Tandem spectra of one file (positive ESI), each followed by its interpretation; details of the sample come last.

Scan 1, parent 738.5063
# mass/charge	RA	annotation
263.237	4	C18H31O+
597.487	100
598.491	48
599.494	11
Identity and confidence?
phosphatidylethanolamine; PE 36:5; C41H72NO8P; [M+H]+. Sum composition; the individual chains are not resolved. Elutes at 606 s.

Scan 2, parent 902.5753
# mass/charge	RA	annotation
188.092	11	C8H14NO4+
220.037	6	C7H11NO5P+
263.237	6	C18H31O+
599.503	100	C39H67O4+
600.506	46
601.512	9
Identity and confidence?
Ion C47H85NO13P+, likely [M+H]+ of C47H84NO13P; structure open. Class: Glycerophospholipids. Elutes at 609 s.
Ranked candidates for C47H84NO13P [M+H]+: CCCCCC=CCC=CCCCCCCCC(=O)OCC(COP(=O)(O)OCCNCC1(O)OCC(O)C(O)C1O)OC(=O)CCCCCCCC=CCC=CCCCCC (in silico) (22%) | not listed (78%)

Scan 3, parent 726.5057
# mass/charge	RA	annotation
123.117	4	C9H15+
184.073	100	C5H15NO4P+
185.077	5
585.486	56
586.494	24
587.493	5
627.462	6
685.438	4
Identity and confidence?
Composition C40H73NO8P+; not identified further. Class: Glycerophospholipids. Elutes at 621 s.

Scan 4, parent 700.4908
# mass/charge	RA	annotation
81.070	8	C6H9+
95.086	6	C7H11+
121.101	8	C9H13+
135.117	7	C10H15+
184.072	4
205.195	9	C15H25+
263.236	11
264.240	5
306.278	6
337.273	24	C21H37O3+
559.473	100	C36H63O4+
560.475	47
561.478	8
599.502	13
600.506	8
601.512	8
Annotation?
PE 33:3, C38H70NO8P, [M+H]+; phosphatidylethanolamine by its class-specific fragments. Sum composition; the individual chains are not resolved. Elutes at 622 s.

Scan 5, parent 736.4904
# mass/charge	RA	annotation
121.101	5	C9H13+
135.117	4	C10H15+
184.073	14	C5H15NO4P+
261.222	6	C18H29O+
304.264	6	C20H34NO+
335.257	5	C21H35O3+
595.472	100	C39H63O4+
596.475	49
597.478	10
Identity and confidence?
Composition C41H71NO8P+; not identified further. Class: Glycerophospholipids. Elutes at 582 s.

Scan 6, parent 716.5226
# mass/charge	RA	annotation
184.073	9	C5H15NO4P+
282.281	11
306.279	91	C20H36NO+
307.283	25
308.295	100	C20H38NO+
309.299	15
313.274	13	C19H37O3+
575.502	35
576.508	18
577.517	31
578.526	12
599.495	5
621.484	11
What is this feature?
Composition C39H75NO8P+; not identified further. Class: Glycerophospholipids. Elutes at 560 s.

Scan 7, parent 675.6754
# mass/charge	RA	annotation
97.102	6	C7H13+
111.117	5	C8H15+
114.092	4	C6H12NO+
128.107	4	C7H14NO+
135.117	5	C10H15+
149.132	6	C11H17+
303.305	15	C22H39+
321.315	26	C22H41O+
322.319	7
338.342	100	C22H44NO+
339.345	25
Annotation?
Composition C44H87N2O2+; not identified further. Class: Fatty Acyls. Elutes at 589 s.

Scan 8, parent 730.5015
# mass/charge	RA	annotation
93.070	5	C7H9+
95.086	5	C7H11+
107.087	7
109.101	4	C8H13+
121.101	13	C9H13+
135.118	7
149.133	5	C11H17+
184.073	100	C5H15NO4P+
185.075	5
261.221	8	C18H29O+
277.216	16	C18H29O2+
304.263	5
589.482	26
590.488	11
595.474	75	C35H66NO4P+•
Identity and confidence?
Composition C39H73NO9P+; not identified further. Class: Glycerophospholipids. Elutes at 584 s.

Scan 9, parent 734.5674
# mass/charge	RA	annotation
184.073	100	C5H15NO4P+
185.077	5
317.248	6	C21H33O2+
573.489	63	C37H65O4+
574.490	27
575.496	5
Identity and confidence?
phosphatidylcholine; PC 32:0; C40H80NO8P; [M+H]+. Only the total of carbons and double bonds is known. Elutes at 571 s.

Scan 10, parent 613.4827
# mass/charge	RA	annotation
95.086	13	C7H11+
107.085	16	C8H11+
109.102	13	C8H13+
119.085	10	C9H11+
121.101	14	C9H13+
123.118	9	C9H15+
131.085	11	C10H11+
133.102	15	C10H13+
135.116	13	C10H15+
145.101	12	C11H13+
147.117	16	C11H15+
149.133	18	C11H17+
159.118	13	C12H15+
161.133	14	C12H17+
173.133	14	C13H17+
175.147	10
187.147	11	C14H19+
259.206	16	C18H27O+
261.221	25
283.263	8	C18H35O2+
333.241	10
335.259	53	C21H35O3+
336.262	11
337.273	18	C21H37O3+
521.433	12
539.446	10	C36H59O3+
595.473	13	C39H63O4+
613.484	100	C39H65O5+ (precursor)
Which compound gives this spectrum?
Ion C39H65O5+, likely [M+H]+ of C39H64O5; structure open. Class: Glycerolipids. Elutes at 578 s.

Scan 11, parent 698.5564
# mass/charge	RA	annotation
250.253	7	C17H32N+
262.253	100	C18H32N+
263.256	18
280.263	17	C18H34NO+
518.495	13	C34H64NO2+
519.496	6
559.473	13
560.479	4
597.490	6
598.492	5
599.502	16
600.512	7
601.518	6
680.547	6	C40H74NO7+
695.459	5
What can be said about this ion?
Ion C40H76NO8+, likely [M+H]+ of C40H75NO8; structure open. Class: Sphingolipids. Elutes at 613 s.

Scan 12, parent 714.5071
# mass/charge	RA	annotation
95.086	4	C7H11+
135.116	5
239.236	4
261.220	6
282.279	5	C18H36NO+
304.264	5	C20H34NO+
306.279	31	C20H36NO+
307.282	7
308.295	23	C20H38NO+
313.274	8	C19H37O3+
317.249	13	C21H33O2+
573.488	100	C37H65O4+
574.492	43
575.499	17
576.507	5
577.515	6
Identity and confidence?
[M+H]+ of PE 34:3, C39H72NO8P (rule-based lipid annotation). Only the total of carbons and double bonds is known. Elutes at 569 s.

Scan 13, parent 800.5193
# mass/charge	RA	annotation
86.098	13	C5H12N+
146.982	92	C2H5NaO4P+
184.073	76
185.077	5
463.224	7	C25H36O6P+
595.471	29
596.476	12
617.454	100
618.457	43
619.460	8
736.534	15
737.538	5
741.446	62	C41H67NaO8P+
742.451	32
743.452	7
798.559	9
800.518	91	C44H76NNaO8P+ (precursor)
Which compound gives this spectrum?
Composition C44H76NNaO8P+; not identified further. Class: Glycerophospholipids. Elutes at 598 s.

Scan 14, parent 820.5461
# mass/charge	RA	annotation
86.097	8	C5H12N+
146.981	24	C2H5NaO4P+
184.074	24
597.488	4	C39H65O4+
637.480	100
638.485	42
639.488	10
761.472	56	C41H71NaO9P+
762.476	29
763.478	8
820.545	70	C44H80NNaO9P+ (precursor)
Which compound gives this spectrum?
Ion C44H80NNaO9P+, likely [M+Na]+ of C44H80NO9P; structure open. Class: Glycerophospholipids. Elutes at 555 s.

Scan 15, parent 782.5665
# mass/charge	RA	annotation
146.982	20	C2H5NaO4P+
184.073	100
185.076	4
577.517	6	C35H70NaO4+
599.502	10	C37H68NaO4+
600.505	5
723.492	9
724.496	5
782.565	15	C42H82NNaO8P+ (precursor)
Annotation?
Composition C42H82NNaO8P+; not identified further. Class: Glycerophospholipids. Elutes at 627 s.

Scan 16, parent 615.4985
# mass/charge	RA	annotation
81.071	6	C6H9+
95.085	12	C7H11+
109.101	14	C8H13+
119.086	6	C9H11+
121.102	11	C9H13+
123.118	7	C9H15+
133.101	8	C10H13+
135.117	12	C10H15+
145.101	6	C11H13+
147.116	8	C11H15+
149.132	11	C11H17+
159.118	7	C12H15+
161.132	9	C12H17+
163.148	8	C12H19+
173.133	7	C13H17+
175.148	8	C13H19+
243.211	6	C18H27+
259.206	7	C18H27O+
261.221	17	C18H29O+
335.258	29	C21H35O3+
336.261	7
337.274	34	C21H37O3+
338.277	8
523.452	9	C36H59O2+
541.462	9	C36H61O3+
597.488	26	C39H65O4+
598.492	12
615.498	100	C39H67O5+ (precursor)
Best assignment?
Composition C39H67O5+; not identified further. Class: Glycerolipids. Elutes at 632 s.

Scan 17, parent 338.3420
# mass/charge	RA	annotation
69.071	44	C5H9+
81.071	35	C6H9+
83.086	99	C6H11+
86.060	24	C4H8NO+
93.070	50	C7H9+
95.086	77	C7H11+
97.065	46	C6H9O+
97.102	88	C7H13+
100.076	59	C5H10NO+
107.086	56	C8H11+
109.101	50	C8H13+
111.080	49	C7H11O+
111.117	39	C8H15+
114.091	60	C6H12NO+
121.101	70	C9H13+
125.096	37	C8H13O+
128.107	37	C7H14NO+
135.117	100	C10H15+
139.111	38	C9H15O+
142.122	28	C8H16NO+
149.132	73	C11H17+
153.128	23	C10H17O+
163.148	38	C12H19+
177.163	23	C13H21+
296.331	23	C20H42N+
303.305	49	C22H39+
321.315	42	C22H41O+
338.342	75	C22H44NO+ (precursor)
What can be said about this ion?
Composition C22H44NO+; not identified further. Class: Fatty Acyls. Elutes at 588 s.

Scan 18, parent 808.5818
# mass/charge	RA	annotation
86.097	5
146.982	36	C2H5NaO4P+
184.073	100
185.077	4
603.534	8
604.536	5
623.500	9
625.517	23
626.521	9
747.494	7
749.508	21	C41H75NaO8P+
750.512	12
806.566	9
808.582	38	C44H84NNaO8P+ (precursor)
Which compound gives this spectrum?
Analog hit: PC 36:1 | [M+Na]+ | delta -2.0157 | -H2. So [M+Na]+ of C44H84NO8P. The scaffold is a hypothesis. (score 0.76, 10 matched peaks). Elutes at 581 s.

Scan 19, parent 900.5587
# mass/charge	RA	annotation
188.092	15	C8H14NO4+
597.487	100
598.491	44
599.493	10
What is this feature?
Ion C47H83NO13P+, likely [M+H]+ of C47H82NO13P; structure open. Class: Glycerophospholipids. Elutes at 586 s.

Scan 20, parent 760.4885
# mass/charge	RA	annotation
120.966	26
164.008	62	C2H8NNaO4P+
184.073	100
185.077	6
597.487	24
598.492	11
619.470	46	C39H64NaO4+
620.473	23
621.479	4
717.446	20	C39H67NaO8P+
718.450	10
760.488	37	C41H72NNaO8P+ (precursor)
Identity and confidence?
Composition C41H72NNaO8P+; not identified further. Class: Glycerophospholipids. Elutes at 609 s.

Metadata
Source given for the study: food metagenome
Mass spectrometer: maXis
Preparation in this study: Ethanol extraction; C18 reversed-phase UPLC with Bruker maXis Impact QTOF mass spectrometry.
Method: C18 RP-UPLC, Bruker maXis Impact QTOF
Extract: ethanol
Material: food
Data set: ONR - Human Diet - QTOF
MassIVE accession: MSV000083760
